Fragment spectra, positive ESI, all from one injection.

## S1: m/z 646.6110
252.2679/0.07 C17H34N+,262.2523/0.24 C18H32N+,264.2674/0.44 C18H34N+,280.2629/0.04 C18H34NO+,282.2787/0.12 C18H36NO+,287.2357/0.03,387.2885/0.04,598.5906/0.07 C41H76NO+ (CH4O2 lost),610.5917/0.29 C42H76NO+ (2 H2O lost),611.5405/0.07,628.6010/1.00 C42H78NO2+ (H2O lost),629.5523/0.15,646.6096/0.28 C42H80NO3+ precursor
ID: Cer 42:3;O2, C42H79NO3, [M+H]+; ceramide by its class-specific fragments. Sum composition; the individual chains are not resolved. It comes off at 8.1 min.

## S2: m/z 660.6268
262.2528/0.15 C18H32N+,264.2690/0.05 C18H34N+,276.2705/0.05,278.2829/0.06 C19H36N+,624.6033/0.10 C43H78NO+ (2 H2O lost),642.6135/1.00 C43H80NO2+ (H2O lost),643.5592/0.04
ID: Likely formula C43H81NO3 ([M+H]+, ion C43H82NO3+). It comes off at 8.4 min.

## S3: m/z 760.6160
147.0646/0.10 C6H11O4+,184.0727/1.00 C5H15NO4P+,221.0841/0.12,281.0508/0.45,282.0509/0.34,283.0491/0.32,284.0497/0.11,341.0164/0.16,342.0214/0.12,343.0157/0.21,355.0678/0.12,357.0695/0.13,417.0347/0.16,429.0886/0.13,430.0915/0.16,431.0899/0.22,432.0875/0.13,503.1130/0.08,504.1093/0.21,505.1030/0.37,506.1069/0.30,575.4990/0.18
ID: Level 3: PC O-35:1 | C43H86NO7P | [M+H]+. Sum composition; the individual chains are not resolved. It comes off at 8.6 min.

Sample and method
Organism: Mus musculus
Study design: Macrophages from wild type and RAGE knockout mice were left untreated or exposed to BSA control, palmitate plus oleate, or conditioned media from adipocytes treated with BSA or palmitate plus oleate. The study examines how fatty acids and genotype affect macrophage lipid levels, with 4 replicates per group.
Method: QTOF positive mode
Material: macrophages
Genotype: RAGE knockout
Title: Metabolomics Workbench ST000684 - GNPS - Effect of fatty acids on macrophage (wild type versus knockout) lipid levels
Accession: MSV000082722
